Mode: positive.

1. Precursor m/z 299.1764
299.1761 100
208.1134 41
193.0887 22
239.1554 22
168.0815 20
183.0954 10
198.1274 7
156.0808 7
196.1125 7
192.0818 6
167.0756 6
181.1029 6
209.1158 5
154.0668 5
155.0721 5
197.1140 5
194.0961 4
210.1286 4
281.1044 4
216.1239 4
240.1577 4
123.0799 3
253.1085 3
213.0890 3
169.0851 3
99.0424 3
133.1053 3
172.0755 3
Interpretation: The ion is C18H23N2O2+. Likely class: Ergoline and derivatives. Estimated probability 1.00. Retention time: 2.8 min.
Fragment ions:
- 299.1761 = C18H23N2O2+ precursor
- 239.1554 = C16H19N2+ loss of C2H4O2
- 210.1286 = C15H16N+ loss of C3H7NO2
- 208.1134 = C15H14N+ loss of C3H9NO2
- 196.1125 = C14H14N+
- 193.0887 = C14H11N+•
- 181.1029 = C14H13+
- 172.0755 = C11H10NO+
- 168.0815 = C12H10N+
- 156.0808 = C11H10N+
- 154.0668 = C11H8N+

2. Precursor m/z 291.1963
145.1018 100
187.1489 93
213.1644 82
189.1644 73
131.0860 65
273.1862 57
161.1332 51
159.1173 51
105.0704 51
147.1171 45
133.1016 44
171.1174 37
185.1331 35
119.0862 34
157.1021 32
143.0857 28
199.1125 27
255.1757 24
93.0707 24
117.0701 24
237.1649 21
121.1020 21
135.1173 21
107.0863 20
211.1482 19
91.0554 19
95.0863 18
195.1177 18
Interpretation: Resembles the [M+H]+ spectrum of 4-hydroxy-6-[2-(2-methyl-1,2,4a,5,6,7,8,8a-octahydronaphthalen-1-yl)ethyl]oxan-2-one (CC1C=CC2CCCCC2C1CCC1CC(O)CC(=O)O1, m/z 293.2111); the precursor differs by -H2. Formula C18H26O3, [M+H]+. Reads as two fewer hydrogens (one more ring or double bond). The scaffold is a hypothesis. Retention time: 3.8 min.
Fragment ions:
- 273.1862 = C18H25O2+ loss of H2O
- 255.1757 = C18H23O+ loss of 2 H2O
- 237.1649 = C18H21+ loss of 3 H2O
- 213.1644 = C16H21+ loss of C2H6O3
- 211.1482 = C16H19+ loss of C2H8O3
- 189.1644 = C14H21+
- 187.1489 = C14H19+
- 185.1331 = C14H17+
- 171.1174 = C13H15+
- 161.1332 = C12H17+
- 159.1173 = C12H15+
- 157.1021 = C12H13+
- 147.1171 = C11H15+
- 145.1018 = C11H13+
- 143.0857 = C11H11+
- 135.1173 = C10H15+
- 133.1016 = C10H13+
- 131.0860 = C10H11+
- 121.1020 = C9H13+
- 119.0862 = C9H11+
- 117.0701 = C9H9+
- 107.0863 = C8H11+
- 105.0704 = C8H9+
- 95.0863 = C7H11+
- 93.0707 = C7H9+
- 91.0554 = C7H7+

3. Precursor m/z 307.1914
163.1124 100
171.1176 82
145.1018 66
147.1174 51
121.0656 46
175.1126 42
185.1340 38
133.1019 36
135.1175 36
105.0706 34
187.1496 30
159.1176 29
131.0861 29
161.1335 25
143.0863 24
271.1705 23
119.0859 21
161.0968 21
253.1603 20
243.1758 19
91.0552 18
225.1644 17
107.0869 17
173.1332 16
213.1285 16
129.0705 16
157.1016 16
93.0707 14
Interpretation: The ion is C18H27O4+. Estimated probability 0.99. Retention time: 3.7 min.
Fragment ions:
- 271.1705 = C18H23O2+ loss of 2 H2O
- 253.1603 = C18H21O+ loss of 3 H2O
- 243.1758 = C17H23O+ loss of CH2O2 + H2O
- 225.1644 = C17H21+ loss of CH6O4
- 213.1285 = C15H17O+ loss of C3H10O3
- 187.1496 = C14H19+
- 185.1340 = C14H17+
- 175.1126 = C12H15O+
- 173.1332 = C13H17+
- 171.1176 = C13H15+
- 163.1124 = C11H15O+
- 161.1335 = C12H17+
- 161.0968 = C11H13O+
- 159.1176 = C12H15+
- 157.1016 = C12H13+
- 147.1174 = C11H15+
- 145.1018 = C11H13+
- 143.0863 = C11H11+
- 135.1175 = C10H15+
- 133.1019 = C10H13+
- 131.0861 = C10H11+
- 129.0705 = C10H9+
- 121.0656 = C8H9O+
- 119.0859 = C9H11+
- 107.0869 = C8H11+
- 105.0706 = C8H9+
- 93.0707 = C7H9+
- 91.0552 = C7H7+

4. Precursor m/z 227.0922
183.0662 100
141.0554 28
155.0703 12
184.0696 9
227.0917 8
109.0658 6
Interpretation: Ion C11H15O5+, likely [M+H]+ of C11H14O5; structure open. Likely class: Pyrans. Estimated probability 0.99. Retention time: 2.6 min.
Chance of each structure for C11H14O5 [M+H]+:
- Cc1c(O)c2c(oc1=O)C(C)(O)C(C)OC2 (0.35)
- pyrenocine S, COc1cc(=O)oc2c1COC(C)C2(C)O (0.12)
- not listed (0.53)
Fragment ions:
- 227.0917 = C11H15O5+ precursor
- 183.0662 = C9H11O4+ loss of C2H4O
- 155.0703 = C8H11O3+ loss of C3H4O2
- 141.0554 = C7H9O3+ loss of C4H6O2
- 109.0658 = C7H9O+

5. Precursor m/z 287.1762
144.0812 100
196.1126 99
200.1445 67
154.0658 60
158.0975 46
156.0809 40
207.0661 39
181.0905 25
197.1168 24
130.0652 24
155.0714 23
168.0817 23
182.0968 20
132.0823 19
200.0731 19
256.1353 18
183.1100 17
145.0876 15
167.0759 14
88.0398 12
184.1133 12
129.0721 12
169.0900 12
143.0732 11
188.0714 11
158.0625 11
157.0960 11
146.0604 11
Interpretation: Ion C17H23N2O2+, likely [M+H]+ of C17H22N2O2; structure open. Estimated probability 0.99. Retention time: 3.4 min.
Chance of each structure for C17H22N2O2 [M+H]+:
- CNC(Cc1c[nH]c2cccc(CC=C(C)C)c12)C(=O)O (0.13)
- CC(C)CC1c2[nH]c3ccccc3c2CC(C(=O)O)N1C (in silico) (0.07)
- not listed (0.80)
Fragment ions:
- 256.1353 = C16H18NO2+ loss of CH5N
- 200.1445 = C14H18N+ loss of C3H5NO2
- 196.1126 = C14H14N+ loss of C3H9NO2
- 188.0714 = C11H10NO2+ loss of C6H13N
- 184.1133 = C13H14N+
- 182.0968 = C13H12N+
- 169.0900 = C12H11N+•
- 168.0817 = C12H10N+
- 158.0975 = C11H12N+
- 156.0809 = C11H10N+
- 154.0658 = C11H8N+
- 146.0604 = C9H8NO+
- 144.0812 = C10H10N+
- 143.0732 = C10H9N+•
- 132.0823 = C9H10N+
- 130.0652 = C9H8N+
- 88.0398 = C3H6NO2+

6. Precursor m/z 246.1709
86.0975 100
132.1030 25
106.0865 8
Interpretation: The ion is C12H24NO4+. Likely class: Carboxylic acids and derivatives. Estimated probability 1.00. Retention time: 2.4 min.
Fragment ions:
- 132.1030 = C6H14NO2+
- 106.0865 = C4H12NO2+
- 86.0975 = C5H12N+

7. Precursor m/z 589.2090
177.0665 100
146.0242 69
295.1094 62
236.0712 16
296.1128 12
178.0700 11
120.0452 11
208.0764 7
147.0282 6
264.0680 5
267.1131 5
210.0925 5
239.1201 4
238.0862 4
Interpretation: The ion is C34H29N4O6+. Likely class: Benzodiazepines. Estimated probability 0.93. Retention time: 3.6 min.
Fragment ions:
- 295.1094 = C17H15N2O3+
- 267.1131 = C16H15N2O2+
- 236.0712 = C15H10NO2+
- 210.0925 = C14H12NO+
- 208.0764 = C14H10NO+
- 177.0665 = C9H9N2O2+
- 120.0452 = C7H6NO+

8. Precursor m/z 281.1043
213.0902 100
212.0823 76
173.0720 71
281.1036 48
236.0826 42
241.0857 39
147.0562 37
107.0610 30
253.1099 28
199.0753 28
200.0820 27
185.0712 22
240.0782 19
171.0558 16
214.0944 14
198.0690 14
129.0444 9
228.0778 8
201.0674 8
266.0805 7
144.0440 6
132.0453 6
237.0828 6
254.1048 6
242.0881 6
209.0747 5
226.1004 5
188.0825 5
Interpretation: Ion C15H13N4O2+, likely [M+H]+ of C15H12N4O2; structure open. Likely class: Diazanaphthalenes. Estimated probability 0.96. Retention time: 3.1 min.
Fragment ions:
- 281.1036 = C15H13N4O2+ precursor
- 253.1099 = C14H13N4O+ loss of CO
- 241.0857 = C13H11N3O2+•
- 240.0782 = C13H10N3O2+ loss of C2H3N
- 236.0826 = C14H10N3O+ loss of CH3NO
- 228.0778 = C12H10N3O2+ loss of C3H3N
- 213.0902 = C12H11N3O+•
- 212.0823 = C12H10N3O+ loss of C3H3NO
- 201.0674 = C11H9N2O2+ loss of C4H4N2
- 200.0820 = C11H10N3O+ loss of C4H3NO
- 198.0690 = C13H10O2+•
- 188.0825 = C10H10N3O+ loss of C5H3NO
- 185.0712 = C11H9N2O+ loss of C4H4N2O
- 173.0720 = C10H9N2O+
- 171.0558 = C10H7N2O+
- 147.0562 = C8H7N2O+
- 132.0453 = C8H6NO+
- 129.0444 = C8H5N2+
- 107.0610 = C6H7N2+

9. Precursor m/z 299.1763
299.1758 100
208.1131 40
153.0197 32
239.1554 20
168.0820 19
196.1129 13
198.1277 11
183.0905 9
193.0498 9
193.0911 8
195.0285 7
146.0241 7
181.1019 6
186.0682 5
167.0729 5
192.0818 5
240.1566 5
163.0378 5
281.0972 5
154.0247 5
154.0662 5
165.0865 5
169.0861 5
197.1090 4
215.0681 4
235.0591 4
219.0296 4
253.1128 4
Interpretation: The ion is C18H23N2O2+. Likely class: Ergoline and derivatives. Estimated probability 0.96. Retention time: 2.8 min.
Fragment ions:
- 299.1758 = C18H23N2O2+ precursor
- 239.1554 = C16H19N2+ loss of C2H4O2
- 208.1131 = C15H14N+ loss of C3H9NO2
- 198.1277 = C14H16N+
- 197.1090 = C13H13N2+
- 196.1129 = C14H14N+
- 186.0682 = C12H10O2+•
- 181.1019 = C14H13+
- 168.0820 = C12H10N+
- 167.0729 = C12H9N+•
- 154.0662 = C11H8N+

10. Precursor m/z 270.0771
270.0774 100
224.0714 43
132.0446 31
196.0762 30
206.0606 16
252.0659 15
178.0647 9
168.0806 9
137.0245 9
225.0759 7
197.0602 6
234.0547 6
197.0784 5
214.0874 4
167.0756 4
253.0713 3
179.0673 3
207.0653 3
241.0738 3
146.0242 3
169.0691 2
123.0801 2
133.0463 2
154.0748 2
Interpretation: Ion C15H12NO4+, likely [M+H]+ of C15H11NO4; structure open. Estimated probability 0.96. Retention time: 3.1 min.
Fragment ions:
- 270.0774 = C15H12NO4+ precursor
- 252.0659 = C15H10NO3+ loss of H2O
- 224.0714 = C14H10NO2+ loss of CH2O2
- 214.0874 = C13H12NO2+ loss of C2O2
- 206.0606 = C14H8NO+ loss of CH2O2 + H2O
- 197.0602 = C13H9O2+ loss of C2H3NO2
- 196.0762 = C13H10NO+ loss of C2H2O3
- 137.0245 = C7H5O3+
- 132.0446 = C8H6NO+

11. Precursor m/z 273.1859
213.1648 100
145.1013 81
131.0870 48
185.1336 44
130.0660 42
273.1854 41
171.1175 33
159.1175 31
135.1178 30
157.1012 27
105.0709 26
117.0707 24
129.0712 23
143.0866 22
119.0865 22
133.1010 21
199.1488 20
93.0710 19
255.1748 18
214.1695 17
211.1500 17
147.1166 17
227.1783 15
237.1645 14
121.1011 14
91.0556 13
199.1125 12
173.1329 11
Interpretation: The ion is C18H25O2+. Estimated probability 1.00. Retention time: 3.7 min.
Fragment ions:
- 273.1854 = C18H25O2+ precursor
- 255.1748 = C18H23O+ loss of H2O
- 237.1645 = C18H21+ loss of 2 H2O
- 213.1648 = C16H21+ loss of C2H4O2
- 211.1500 = C16H19+ loss of C2H6O2
- 199.1488 = C15H19+ loss of C3H6O2
- 199.1125 = C14H15O+ loss of C4H10O
- 185.1336 = C14H17+ loss of C4H8O2
- 173.1329 = C13H17+
- 171.1175 = C13H15+
- 159.1175 = C12H15+
- 157.1012 = C12H13+
- 147.1166 = C11H15+
- 145.1013 = C11H13+
- 143.0866 = C11H11+
- 135.1178 = C10H15+
- 133.1010 = C10H13+
- 131.0870 = C10H11+
- 129.0712 = C10H9+
- 121.1011 = C9H13+
- 119.0865 = C9H11+
- 117.0707 = C9H9+
- 105.0709 = C8H9+
- 93.0710 = C7H9+
- 91.0556 = C7H7+

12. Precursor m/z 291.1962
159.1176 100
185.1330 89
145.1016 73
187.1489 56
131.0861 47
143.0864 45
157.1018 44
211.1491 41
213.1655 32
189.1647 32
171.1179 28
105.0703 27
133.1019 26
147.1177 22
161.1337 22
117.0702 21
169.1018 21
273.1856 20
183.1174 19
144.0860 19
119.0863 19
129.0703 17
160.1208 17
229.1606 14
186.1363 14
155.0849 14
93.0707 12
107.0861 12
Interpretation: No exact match. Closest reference: Compactin diol lactone, CC1C=CC2=CCCC(O)C2C1CCC1CC(O)CC(=O)O1 ([M+H]+ 307.1904), shifted by -15.9949 (-O). Likely C18H26O3, observed as [M+H]+. Suggests one oxygen fewer (a deoxy form). The scaffold is a hypothesis. Retention time: 3.7 min.
Fragment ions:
- 273.1856 = C18H25O2+ loss of H2O
- 229.1606 = C16H21O+ loss of C2H6O2
- 213.1655 = C16H21+ loss of C2H6O3
- 211.1491 = C16H19+ loss of C2H8O3
- 187.1489 = C14H19+
- 185.1330 = C14H17+
- 171.1179 = C13H15+
- 161.1337 = C12H17+
- 159.1176 = C12H15+
- 157.1018 = C12H13+
- 147.1177 = C11H15+
- 145.1016 = C11H13+
- 143.0864 = C11H11+
- 133.1019 = C10H13+
- 131.0861 = C10H11+
- 129.0703 = C10H9+
- 119.0863 = C9H11+
- 105.0703 = C8H9+

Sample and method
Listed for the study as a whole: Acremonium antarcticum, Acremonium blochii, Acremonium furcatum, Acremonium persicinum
Acquired on: impact HD
Preparation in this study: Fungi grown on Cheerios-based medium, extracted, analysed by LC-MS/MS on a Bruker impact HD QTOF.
Medium: Cheerios-based medium
Method: LC-MS/MS, Bruker impact HD
Data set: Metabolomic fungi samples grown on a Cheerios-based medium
Tags: Metabolomic, fungi, Microbes, Cheerios
